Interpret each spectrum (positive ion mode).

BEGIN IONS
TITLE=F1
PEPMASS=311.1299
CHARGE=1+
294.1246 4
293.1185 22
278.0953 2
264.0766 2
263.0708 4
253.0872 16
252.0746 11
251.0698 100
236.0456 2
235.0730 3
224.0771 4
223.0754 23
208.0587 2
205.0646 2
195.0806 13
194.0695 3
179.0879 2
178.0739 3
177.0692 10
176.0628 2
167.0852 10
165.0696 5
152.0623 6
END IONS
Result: Ion C19H19O4+, likely [M+H]+ of C19H18O4; structure open. Estimated probability 0.95. RT = 3.0 min.
Annotated peaks: 293.1185: C19H17O3+ (loss of H2O); 253.0872: C16H13O3+ (loss of C3H6O); 251.0698: C16H11O3+ (loss of C3H8O); 223.0754: C15H11O2+ (loss of C4H8O2); 195.0806: C14H11O+; 177.0692: C14H9+; 167.0852: C13H11+; 165.0696: C13H9+

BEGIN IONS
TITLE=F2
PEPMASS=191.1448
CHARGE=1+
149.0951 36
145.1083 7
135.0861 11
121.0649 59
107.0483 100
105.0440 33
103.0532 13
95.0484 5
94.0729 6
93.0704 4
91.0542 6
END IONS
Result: Composition C13H19O+; not identified further. Estimated probability 1.00. RT = 3.4 min.
Annotated peaks: 149.0951: C10H13O+ (loss of C3H6); 121.0649: C8H9O+ (loss of C5H10); 107.0483: C7H7O+ (loss of C6H12); 103.0532: C8H7+ (loss of C5H12O); 95.0484: C6H7O+ (loss of C7H12); 93.0704: C7H9+ (loss of C6H10O); 91.0542: C7H7+

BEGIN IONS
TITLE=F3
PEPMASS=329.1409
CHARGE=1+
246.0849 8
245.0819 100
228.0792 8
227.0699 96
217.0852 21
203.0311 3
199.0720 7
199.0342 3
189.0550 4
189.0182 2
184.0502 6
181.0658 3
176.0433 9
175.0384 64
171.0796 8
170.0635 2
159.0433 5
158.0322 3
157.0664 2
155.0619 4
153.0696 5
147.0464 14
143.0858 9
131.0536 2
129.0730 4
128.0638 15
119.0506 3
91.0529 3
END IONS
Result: Composition C19H21O5+; not identified further. Likely class: Coumarins and derivatives. Estimated probability 1.00. RT = 4.3 min.
Annotated peaks: 245.0819: C14H13O4+ (loss of C5H8O); 227.0699: C14H11O3+; 217.0852: C13H13O3+; 175.0384: C10H7O3+; 171.0796: C12H11O+; 159.0433: C10H7O2+; 153.0696: C12H9+; 143.0858: C11H11+
Possible structures for C19H22O6 [M+H-H2O]+ (probability): CC(C)CC(=O)OC1C(O)c2c(ccc3ccc(=O)oc23)OC1(C)C: 0.13; not listed: 0.87

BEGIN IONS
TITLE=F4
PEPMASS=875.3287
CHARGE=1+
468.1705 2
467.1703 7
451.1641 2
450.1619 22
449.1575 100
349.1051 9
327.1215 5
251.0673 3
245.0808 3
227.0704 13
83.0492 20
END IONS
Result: Composition C48H52NaO14+; not identified further. Likely class: Coumarins and derivatives. Estimated probability 1.00. RT = 4.1 min.
Annotated peaks: 83.0492: C5H7O+

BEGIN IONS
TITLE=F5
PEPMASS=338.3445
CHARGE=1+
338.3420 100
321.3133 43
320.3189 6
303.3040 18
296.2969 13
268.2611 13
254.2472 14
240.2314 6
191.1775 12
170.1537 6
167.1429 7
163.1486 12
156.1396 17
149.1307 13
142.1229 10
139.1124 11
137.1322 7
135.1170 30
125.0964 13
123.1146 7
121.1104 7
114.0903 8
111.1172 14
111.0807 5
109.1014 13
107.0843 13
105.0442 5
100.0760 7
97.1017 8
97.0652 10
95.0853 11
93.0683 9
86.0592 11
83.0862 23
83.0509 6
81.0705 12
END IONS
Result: [M+H]+ of FA 22:1 amide, C22H43NO. Estimated probability 0.90. RT = 5.3 min.
Annotated peaks: 338.3420: precursor; 321.3133: C22H41O+ (loss of NH3); 303.3040: C22H39+ (loss of H2O + NH3); 296.2969: C19H38NO+ (loss of C3H6); 268.2611: C17H34NO+ (loss of C5H10); 254.2472: C16H32NO+ (loss of C6H12); 240.2314: C15H30NO+ (loss of C7H14); 170.1537: C10H20NO+; 167.1429: C11H19O+; 163.1486: C12H19+; 156.1396: C9H18NO+; 149.1307: C11H17+; 142.1229: C8H16NO+; 139.1124: C9H15O+; 137.1322: C10H17+; 135.1170: C10H15+; 125.0964: C8H13O+; 114.0903: C6H12NO+; 111.1172: C8H15+; 111.0807: C7H11O+; 109.1014: C8H13+; 107.0843: C8H11+; 100.0760: C5H10NO+; 97.1017: C7H13+; 97.0652: C6H9O+; 95.0853: C7H11+; 93.0683: C7H9+; 86.0592: C4H8NO+; 83.0862: C6H11+; 83.0509: C5H7O+; 81.0705: C6H9+

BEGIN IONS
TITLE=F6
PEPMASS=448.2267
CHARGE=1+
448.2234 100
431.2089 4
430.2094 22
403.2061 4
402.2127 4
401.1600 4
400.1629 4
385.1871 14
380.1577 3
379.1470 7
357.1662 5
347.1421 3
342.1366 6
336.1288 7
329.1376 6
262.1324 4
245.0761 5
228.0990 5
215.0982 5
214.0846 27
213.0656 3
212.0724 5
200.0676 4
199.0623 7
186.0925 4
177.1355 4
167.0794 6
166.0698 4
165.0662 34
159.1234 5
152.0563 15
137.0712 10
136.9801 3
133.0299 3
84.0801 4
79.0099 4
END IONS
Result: Ion C26H30N3O4+, likely [M+H]+ of C26H29N3O4; structure open. Likely class: Benzopyrans. Estimated probability 0.91. RT = 3.0 min.
Annotated peaks: 448.2234: precursor; 430.2094: C26H28N3O3+ (loss of H2O); 403.2061: C25H27N2O3+ (loss of CH3NO); 400.1629: C24H22N3O3+ (loss of C2H8O); 385.1871: C25H25N2O2+ (loss of CH5NO2); 380.1577: C21H22N3O4+ (loss of C5H8); 262.1324: C17H16N3+; 228.0990: C9H14N3O4+; 213.0656: C12H9N2O2+; 212.0724: C13H10NO2+; 200.0676: C7H10N3O4+; 186.0925: C12H12NO+; 165.0662: C8H9N2O2+; 137.0712: C7H9N2O+; 133.0299: C8H5O2+; 84.0801: C5H10N+

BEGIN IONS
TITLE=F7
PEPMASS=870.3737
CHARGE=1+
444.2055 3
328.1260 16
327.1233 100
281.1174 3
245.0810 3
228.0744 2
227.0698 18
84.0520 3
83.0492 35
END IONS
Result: Composition C48H56NO14+; not identified further. Another ion of the same compound would help confirm this. Estimated probability 0.97. RT = 4.1 min.
Annotated peaks: 327.1233: C19H19O5+; 227.0698: C14H11O3+; 83.0492: C5H7O+

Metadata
Acquired on: Maxis II HD Bruker q-TOF
Sample: run type: standard
Study: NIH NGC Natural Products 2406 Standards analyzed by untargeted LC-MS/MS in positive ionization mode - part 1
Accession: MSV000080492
